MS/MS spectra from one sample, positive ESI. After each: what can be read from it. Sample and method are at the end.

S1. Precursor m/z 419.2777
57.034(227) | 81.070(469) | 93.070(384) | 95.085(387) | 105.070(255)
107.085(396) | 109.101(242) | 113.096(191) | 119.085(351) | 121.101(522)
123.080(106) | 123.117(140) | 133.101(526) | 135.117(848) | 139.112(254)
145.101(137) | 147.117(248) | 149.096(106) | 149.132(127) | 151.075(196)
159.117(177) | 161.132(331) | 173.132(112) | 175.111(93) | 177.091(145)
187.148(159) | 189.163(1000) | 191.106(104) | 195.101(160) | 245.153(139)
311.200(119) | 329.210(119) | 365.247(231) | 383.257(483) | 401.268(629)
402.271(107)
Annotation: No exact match. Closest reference: terpestacin, CC1=CCC2(C)C(=O)C(O)=C(C(C)CO)C2CC=C(C)C(O)CCC(C)=CCC1 ([M+H-H2O]+ 385.2737), shifted by +34.0055 (+H2O2). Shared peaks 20, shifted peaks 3. Ion formula C25H39O5+. The scaffold is a hypothesis. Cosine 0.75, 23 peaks. Retention 5.2 min.
Peak formulas, by exact mass: 401.268: C25H37O4+ (H2O lost); 383.257: C25H35O3+ (2 H2O lost); 191.106: C12H15O2+; 189.163: C14H21+; 187.148: C14H19+; 173.132: C13H17+; 161.132: C12H17+; 159.117: C12H15+; 151.075: C9H11O2+; 149.132: C11H17+; 147.117: C11H15+; 145.101: C11H13+; 135.117: C10H15+; 133.101: C10H13+; 123.117: C9H15+; 121.101: C9H13+; 119.085: C9H11+; 109.101: C8H13+; 107.085: C8H11+; 105.070: C8H9+; 95.085: C7H11+; 93.070: C7H9+; 81.070: C6H9+

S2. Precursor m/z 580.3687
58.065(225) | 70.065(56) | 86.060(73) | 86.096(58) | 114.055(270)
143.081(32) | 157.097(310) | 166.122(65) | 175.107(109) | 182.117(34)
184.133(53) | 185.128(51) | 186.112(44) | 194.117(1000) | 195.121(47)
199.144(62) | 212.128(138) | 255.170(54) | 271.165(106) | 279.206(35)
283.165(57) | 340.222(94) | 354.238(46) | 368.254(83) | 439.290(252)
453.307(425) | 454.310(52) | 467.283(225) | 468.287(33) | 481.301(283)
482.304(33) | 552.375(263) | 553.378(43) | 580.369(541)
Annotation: Level 3: C29H49N5O7 | [M+H]+ | 3-L-Valinedestruxin B or isomer | CCC(C)C1NC(=O)C2CCCN2C(=O)C(CC(C)C)OC(=O)CCNC(=O)C(C)N(C)C(=O)C(C(C)C)NC1=O. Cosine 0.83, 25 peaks. Retention 5.2 min.
Peak formulas, by exact mass: 580.369: C29H50N5O7+ (precursor); 552.375: C28H50N5O6+ (CO lost); 481.301: C24H41N4O6+ (C5H9NO lost); 453.307: C23H41N4O5+ (C6H9NO2 lost); 368.254: C19H34N3O4+; 340.222: C17H30N3O4+; 283.165: C14H23N2O4+; 279.206: C16H27N2O2+; 271.165: C13H23N2O4+; 255.170: C13H23N2O3+; 212.128: C11H18NO3+; 194.117: C11H16NO2+; 185.128: C9H17N2O2+; 175.107: C7H15N2O3+; 157.097: C7H13N2O2+; 114.055: C5H8NO2+; 86.060: C4H8NO+; 70.065: C4H8N+; 58.065: C3H8N+

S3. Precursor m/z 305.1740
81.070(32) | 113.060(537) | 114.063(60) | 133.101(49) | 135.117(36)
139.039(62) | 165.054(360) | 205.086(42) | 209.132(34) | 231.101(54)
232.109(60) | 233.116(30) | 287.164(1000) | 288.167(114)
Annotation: Composition C18H25O4+; not identified further. Retention 5.3 min.
Peak formulas, by exact mass: 287.164: C18H23O3+ (H2O lost); 231.101: C14H15O3+ (C4H10O lost); 205.086: C12H13O3+ (C6H12O lost); 165.054: C9H9O3+ (C9H16O lost); 139.039: C7H7O3+ (C11H18O lost); 133.101: C10H13+ (C8H12O4 lost); 113.060: C6H9O2+ (C12H16O2 lost)

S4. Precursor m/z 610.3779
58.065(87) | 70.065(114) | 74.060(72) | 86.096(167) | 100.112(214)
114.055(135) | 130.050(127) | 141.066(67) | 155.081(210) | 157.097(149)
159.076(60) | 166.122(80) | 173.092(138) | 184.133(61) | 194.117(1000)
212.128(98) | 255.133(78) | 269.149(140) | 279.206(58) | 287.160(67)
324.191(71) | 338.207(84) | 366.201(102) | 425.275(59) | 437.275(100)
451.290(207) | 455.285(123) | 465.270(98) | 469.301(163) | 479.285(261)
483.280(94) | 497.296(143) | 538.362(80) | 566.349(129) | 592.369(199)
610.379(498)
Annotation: Ion C30H52N5O8+, likely [M+H]+ of C30H51N5O8; structure open. Retention 5.2 min.
Peak formulas, by exact mass: 610.379: C30H52N5O8+ (precursor); 592.369: C30H50N5O7+ (H2O lost); 497.296: C24H41N4O7+ (C6H11NO lost); 483.280: C23H39N4O7+ (C7H13NO lost); 479.285: C24H39N4O6+ (C6H13NO2 lost); 469.301: C23H41N4O6+ (C7H11NO2 lost); 465.270: C23H37N4O6+ (C7H15NO2 lost); 455.285: C22H39N4O6+ (C8H13NO2 lost); 451.290: C23H39N4O5+ (C7H13NO3 lost); 437.275: C22H37N4O5+ (C8H15NO3 lost); 425.275: C21H37N4O5+ (C9H15NO3 lost); 366.201: C18H28N3O5+; 338.207: C17H28N3O4+; 324.191: C16H26N3O4+; 287.160: C13H23N2O5+; 279.206: C16H27N2O2+; 269.149: C13H21N2O4+; 255.133: C12H19N2O4+; 212.128: C11H18NO3+; 194.117: C11H16NO2+; 184.133: C10H18NO2+; 173.092: C7H13N2O3+; 166.122: C10H16NO+; 159.076: C6H11N2O3+; 157.097: C7H13N2O2+; 155.081: C7H11N2O2+; 141.066: C6H9N2O2+; 130.050: C5H8NO3+; 114.055: C5H8NO2+; 100.112: C6H14N+; 86.096: C5H12N+; 74.060: C3H8NO+; 70.065: C4H8N+; 58.065: C3H8N+

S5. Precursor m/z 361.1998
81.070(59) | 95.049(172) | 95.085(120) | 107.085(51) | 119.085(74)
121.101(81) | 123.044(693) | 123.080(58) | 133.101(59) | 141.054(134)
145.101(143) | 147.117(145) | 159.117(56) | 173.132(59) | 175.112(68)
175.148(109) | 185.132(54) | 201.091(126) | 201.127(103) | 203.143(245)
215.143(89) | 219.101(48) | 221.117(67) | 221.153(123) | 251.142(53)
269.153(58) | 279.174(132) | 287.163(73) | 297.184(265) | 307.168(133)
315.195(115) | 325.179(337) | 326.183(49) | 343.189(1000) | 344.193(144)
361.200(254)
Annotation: Composition C21H29O5+; not identified further. Retention 5.3 min.
Peak formulas, by exact mass: 361.200: C21H29O5+ (precursor); 343.189: C21H27O4+ (H2O lost); 325.179: C21H25O3+ (2 H2O lost); 315.195: C20H27O3+ (CH2O2 lost); 307.168: C21H23O2+ (3 H2O lost); 297.184: C20H25O2+ (CH2O2 + H2O lost); 287.163: C18H23O3+ (C3H6O2 lost); 279.174: C20H23O+ (CH6O4 lost); 269.153: C18H21O2+ (C3H8O3 lost); 251.142: C18H19O+ (C3H10O4 lost); 221.153: C14H21O2+ (C7H8O3 lost); 221.117: C13H17O3+ (C8H12O2 lost); 219.101: C13H15O3+ (C8H14O2 lost); 215.143: C15H19O+ (C6H10O4 lost); 203.143: C14H19O+ (C7H10O4 lost); 201.127: C14H17O+ (C7H12O4 lost); 201.091: C13H13O2+ (C8H16O3 lost); 185.132: C14H17+ (C7H12O5 lost); 175.148: C13H19+ (C8H10O5 lost); 175.112: C12H15O+ (C9H14O4 lost); 173.132: C13H17+ (C8H12O5 lost); 159.117: C12H15+; 147.117: C11H15+; 145.101: C11H13+; 141.054: C7H9O3+; 133.101: C10H13+; 123.080: C8H11O+; 123.044: C7H7O2+; 121.101: C9H13+; 119.085: C9H11+; 107.085: C8H11+; 95.085: C7H11+; 95.049: C6H7O+; 81.070: C6H9+

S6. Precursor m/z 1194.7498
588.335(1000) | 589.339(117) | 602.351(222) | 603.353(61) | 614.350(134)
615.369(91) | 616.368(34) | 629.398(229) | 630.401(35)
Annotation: No confident match or formula. Retention 5.2 min.

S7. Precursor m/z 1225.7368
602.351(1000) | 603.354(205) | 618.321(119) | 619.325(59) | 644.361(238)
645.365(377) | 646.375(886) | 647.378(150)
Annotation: Unassigned. Retention 5.2 min.

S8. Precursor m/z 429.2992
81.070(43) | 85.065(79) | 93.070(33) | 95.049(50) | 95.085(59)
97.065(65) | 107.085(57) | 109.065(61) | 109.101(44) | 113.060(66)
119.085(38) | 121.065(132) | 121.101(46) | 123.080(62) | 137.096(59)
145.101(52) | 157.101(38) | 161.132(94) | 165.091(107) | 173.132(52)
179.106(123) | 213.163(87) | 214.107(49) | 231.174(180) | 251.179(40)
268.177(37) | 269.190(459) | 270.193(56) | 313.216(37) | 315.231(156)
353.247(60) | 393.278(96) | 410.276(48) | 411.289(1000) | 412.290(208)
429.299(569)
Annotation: Composition C27H41O4+; not identified further. Retention 5.3 min.
Peak formulas, by exact mass: 429.299: C27H41O4+ (precursor); 411.289: C27H39O3+ (H2O lost); 393.278: C27H37O2+ (2 H2O lost); 353.247: C24H33O2+ (C3H8O2 lost); 315.231: C21H31O2+ (C6H10O2 lost); 269.190: C19H25O+ (C8H16O3 lost); 251.179: C19H23+ (C8H18O4 lost); 231.174: C16H23O+ (C11H18O3 lost); 213.163: C16H21+; 179.106: C11H15O2+; 173.132: C13H17+; 165.091: C10H13O2+; 161.132: C12H17+; 145.101: C11H13+; 137.096: C9H13O+; 123.080: C8H11O+; 121.101: C9H13+; 121.065: C8H9O+; 113.060: C6H9O2+; 109.101: C8H13+; 109.065: C7H9O+; 107.085: C8H11+; 97.065: C6H9O+; 95.085: C7H11+; 95.049: C6H7O+; 85.065: C5H9O+; 81.070: C6H9+

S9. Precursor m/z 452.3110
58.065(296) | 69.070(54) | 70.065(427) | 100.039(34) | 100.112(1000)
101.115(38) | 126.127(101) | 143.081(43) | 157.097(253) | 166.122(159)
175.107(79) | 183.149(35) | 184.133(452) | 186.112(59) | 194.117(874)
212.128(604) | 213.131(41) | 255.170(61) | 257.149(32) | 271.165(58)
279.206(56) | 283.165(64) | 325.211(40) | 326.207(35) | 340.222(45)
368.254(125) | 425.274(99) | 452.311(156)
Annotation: Ion C24H42N3O5+, likely [M+H]+ of C24H41N3O5; structure open. Retention 5.1 min.
Peak formulas, by exact mass: 452.311: C24H42N3O5+ (precursor); 368.254: C19H34N3O4+ (C5H8O lost); 340.222: C17H30N3O4+ (C7H12O lost); 283.165: C14H23N2O4+ (C10H19NO lost); 279.206: C16H27N2O2+ (C8H15NO3 lost); 271.165: C13H23N2O4+ (C11H19NO lost); 255.170: C13H23N2O3+ (C11H19NO2 lost); 212.128: C11H18NO3+; 194.117: C11H16NO2+; 186.112: C9H16NO3+; 184.133: C10H18NO2+; 175.107: C7H15N2O3+; 166.122: C10H16NO+; 157.097: C7H13N2O2+; 143.081: C6H11N2O2+; 126.127: C8H16N+; 100.112: C6H14N+; 70.065: C4H8N+; 69.070: C5H9+; 58.065: C3H8N+

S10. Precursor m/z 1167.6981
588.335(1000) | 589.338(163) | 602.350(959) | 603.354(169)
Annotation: No annotation. Retention 5.3 min.

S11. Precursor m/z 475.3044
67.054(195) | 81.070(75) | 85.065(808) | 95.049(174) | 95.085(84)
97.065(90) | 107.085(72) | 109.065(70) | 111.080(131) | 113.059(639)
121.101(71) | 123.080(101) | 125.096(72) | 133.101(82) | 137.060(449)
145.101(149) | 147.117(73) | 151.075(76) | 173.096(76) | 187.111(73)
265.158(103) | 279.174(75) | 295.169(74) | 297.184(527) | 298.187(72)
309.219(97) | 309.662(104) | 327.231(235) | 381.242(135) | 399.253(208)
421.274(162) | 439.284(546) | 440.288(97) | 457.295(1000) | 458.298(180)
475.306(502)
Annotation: Composition C28H43O6+; not identified further. Retention 5.3 min.
Peak formulas, by exact mass: 475.306: C28H43O6+ (precursor); 457.295: C28H41O5+ (H2O lost); 439.284: C28H39O4+ (2 H2O lost); 421.274: C28H37O3+ (3 H2O lost); 399.253: C25H35O4+ (C3H8O2 lost); 381.242: C25H33O3+ (C3H10O3 lost); 327.231: C22H31O2+ (C6H12O4 lost); 297.184: C20H25O2+ (C8H18O4 lost); 187.111: C13H15O+; 173.096: C12H13O+; 151.075: C9H11O2+; 147.117: C11H15+; 145.101: C11H13+; 137.060: C8H9O2+; 133.101: C10H13+; 125.096: C8H13O+; 123.080: C8H11O+; 121.101: C9H13+; 113.059: C6H9O2+; 111.080: C7H11O+; 109.065: C7H9O+; 107.085: C8H11+; 97.065: C6H9O+; 95.085: C7H11+; 95.049: C6H7O+; 85.065: C5H9O+; 81.070: C6H9+; 67.054: C5H7+

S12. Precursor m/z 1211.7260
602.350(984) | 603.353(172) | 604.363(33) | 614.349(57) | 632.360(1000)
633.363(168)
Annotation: Unknown. Retention 5.3 min.

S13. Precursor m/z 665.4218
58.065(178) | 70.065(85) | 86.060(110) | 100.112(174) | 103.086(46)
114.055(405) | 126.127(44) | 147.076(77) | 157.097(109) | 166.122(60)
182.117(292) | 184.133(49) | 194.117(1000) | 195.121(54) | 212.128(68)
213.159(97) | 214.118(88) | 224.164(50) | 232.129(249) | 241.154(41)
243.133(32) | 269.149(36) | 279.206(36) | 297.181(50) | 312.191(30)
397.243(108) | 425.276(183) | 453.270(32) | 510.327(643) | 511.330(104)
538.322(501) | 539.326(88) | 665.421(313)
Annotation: Ion C33H57N6O8+, likely [M+H]+ of C33H56N6O8; structure open. Retention 5.1 min.
Peak formulas, by exact mass: 665.421: C33H57N6O8+ (precursor); 538.322: C26H44N5O7+ (C7H13NO lost); 510.327: C25H44N5O6+ (C8H13NO2 lost); 425.276: C21H37N4O5+; 397.243: C19H33N4O5+; 241.154: C12H21N2O3+; 232.129: C9H18N3O4+; 224.164: C13H22NO2+; 214.118: C9H16N3O3+; 213.159: C11H21N2O2+; 212.128: C11H18NO3+; 194.117: C11H16NO2+; 184.133: C10H18NO2+; 182.117: C10H16NO2+; 166.122: C10H16NO+; 157.097: C7H13N2O2+; 147.076: C5H11N2O3+; 126.127: C8H16N+; 114.055: C5H8NO2+; 103.086: C4H11N2O+; 100.112: C6H14N+; 86.060: C4H8NO+; 70.065: C4H8N+; 58.065: C3H8N+

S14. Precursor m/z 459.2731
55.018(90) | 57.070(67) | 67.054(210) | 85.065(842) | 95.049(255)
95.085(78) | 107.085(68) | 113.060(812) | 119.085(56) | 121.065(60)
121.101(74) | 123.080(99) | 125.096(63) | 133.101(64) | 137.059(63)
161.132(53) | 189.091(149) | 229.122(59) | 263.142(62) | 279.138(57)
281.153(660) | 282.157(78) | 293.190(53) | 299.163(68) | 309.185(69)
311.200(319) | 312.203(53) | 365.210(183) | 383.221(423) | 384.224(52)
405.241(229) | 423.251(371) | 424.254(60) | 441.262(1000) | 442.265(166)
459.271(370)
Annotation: Composition C27H39O6+; not identified further. Retention 5.3 min.
Peak formulas, by exact mass: 459.271: C27H39O6+ (precursor); 441.262: C27H37O5+ (H2O lost); 423.251: C27H35O4+ (2 H2O lost); 405.241: C27H33O3+ (3 H2O lost); 383.221: C24H31O4+ (C3H8O2 lost); 365.210: C24H29O3+ (C3H10O3 lost); 311.200: C21H27O2+ (C6H12O4 lost); 309.185: C21H25O2+ (C6H14O4 lost); 299.163: C19H23O3+ (C8H16O3 lost); 293.190: C21H25O+ (C6H14O5 lost); 281.153: C19H21O2+ (C8H18O4 lost); 229.122: C15H17O2+; 189.091: C12H13O2+; 161.132: C12H17+; 137.059: C8H9O2+; 133.101: C10H13+; 125.096: C8H13O+; 123.080: C8H11O+; 121.101: C9H13+; 121.065: C8H9O+; 119.085: C9H11+; 113.060: C6H9O2+; 107.085: C8H11+; 95.085: C7H11+; 95.049: C6H7O+; 85.065: C5H9O+; 67.054: C5H7+; 57.070: C4H9+; 55.018: C3H3O+

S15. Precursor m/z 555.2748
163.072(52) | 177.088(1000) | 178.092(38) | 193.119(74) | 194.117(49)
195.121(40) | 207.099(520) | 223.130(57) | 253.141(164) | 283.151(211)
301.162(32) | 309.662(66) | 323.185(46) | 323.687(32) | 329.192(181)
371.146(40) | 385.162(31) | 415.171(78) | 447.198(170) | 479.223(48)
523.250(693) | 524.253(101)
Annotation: Unknown. Retention 5.2 min.

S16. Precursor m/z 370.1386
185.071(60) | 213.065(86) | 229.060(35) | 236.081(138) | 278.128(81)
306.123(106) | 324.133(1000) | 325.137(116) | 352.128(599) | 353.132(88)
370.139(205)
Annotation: Ion C19H20N3O5+, likely [M+H]+ of C19H19N3O5; structure open. Retention 5.2 min.
Peak formulas, by exact mass: 370.139: C19H20N3O5+ (precursor); 352.128: C19H18N3O4+ (H2O lost); 324.133: C18H18N3O3+ (CH2O2 lost); 306.123: C18H16N3O2+ (CH2O2 + H2O lost); 278.128: C17H16N3O+ (C2H4O4 lost); 236.081: C14H10N3O+ (C5H10O4 lost); 213.065: C12H9N2O2+ (C7H11NO3 lost); 185.071: C11H9N2O+ (C8H11NO4 lost)

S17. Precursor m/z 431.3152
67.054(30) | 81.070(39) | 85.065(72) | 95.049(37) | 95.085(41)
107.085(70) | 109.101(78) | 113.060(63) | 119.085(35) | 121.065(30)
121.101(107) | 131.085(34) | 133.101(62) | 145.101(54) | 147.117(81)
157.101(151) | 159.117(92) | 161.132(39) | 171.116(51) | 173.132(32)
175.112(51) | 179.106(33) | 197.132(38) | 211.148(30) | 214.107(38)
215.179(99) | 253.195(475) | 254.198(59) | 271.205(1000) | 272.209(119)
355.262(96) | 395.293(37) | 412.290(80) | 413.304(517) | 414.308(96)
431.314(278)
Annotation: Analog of diosgenin (CC1CCC2(OC1)OC1CC3C4CC=C5CC(O)CCC5(C)C4CCC3(C)C1C2C); mass difference +15.9949, +O. 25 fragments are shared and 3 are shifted. Likely C27H42O4, observed as [M+H]+. The scaffold is a hypothesis. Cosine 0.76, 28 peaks. Retention 5.2 min.
Peak formulas, by exact mass: 431.314: C27H43O4+ (precursor); 271.205: C19H27O+ (C8H16O3 lost); 253.195: C19H25+ (C8H18O4 lost); 211.148: C16H19+; 197.132: C15H17+; 175.112: C12H15O+; 173.132: C13H17+; 171.116: C13H15+; 161.132: C12H17+; 159.117: C12H15+; 157.101: C12H13+; 147.117: C11H15+; 145.101: C11H13+; 133.101: C10H13+; 131.085: C10H11+; 121.101: C9H13+; 121.065: C8H9O+; 119.085: C9H11+; 109.101: C8H13+; 107.085: C8H11+; 95.085: C7H11+; 95.049: C6H7O+; 81.070: C6H9+

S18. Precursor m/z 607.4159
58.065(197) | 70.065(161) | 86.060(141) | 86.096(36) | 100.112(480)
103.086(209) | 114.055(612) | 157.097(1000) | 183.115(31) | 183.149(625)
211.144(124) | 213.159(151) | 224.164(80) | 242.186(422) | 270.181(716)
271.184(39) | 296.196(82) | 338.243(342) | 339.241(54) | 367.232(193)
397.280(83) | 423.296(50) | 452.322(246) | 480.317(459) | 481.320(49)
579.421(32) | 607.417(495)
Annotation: Ion C31H55N6O6+, likely [M+H]+ of C31H54N6O6; structure open. Retention 5.2 min.
Peak formulas, by exact mass: 607.417: C31H55N6O6+ (precursor); 480.317: C24H42N5O5+ (C7H13NO lost); 452.322: C23H42N5O4+ (C8H13NO2 lost); 423.296: C22H39N4O4+ (C9H16N2O2 lost); 397.280: C20H37N4O4+; 367.232: C18H31N4O4+; 338.243: C18H32N3O3+; 296.196: C15H26N3O3+; 270.181: C13H24N3O3+; 242.186: C12H24N3O2+; 224.164: C13H22NO2+; 213.159: C11H21N2O2+; 211.144: C11H19N2O2+; 183.149: C10H19N2O+; 157.097: C7H13N2O2+; 114.055: C5H8NO2+; 103.086: C4H11N2O+; 100.112: C6H14N+; 86.060: C4H8NO+; 70.065: C4H8N+; 58.065: C3H8N+

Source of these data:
Species: Alternaria
MS platform: Q Exactive
This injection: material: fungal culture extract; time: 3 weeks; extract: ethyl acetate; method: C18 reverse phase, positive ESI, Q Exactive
Study: Chemical and Genetic Fungal Diversity
Repository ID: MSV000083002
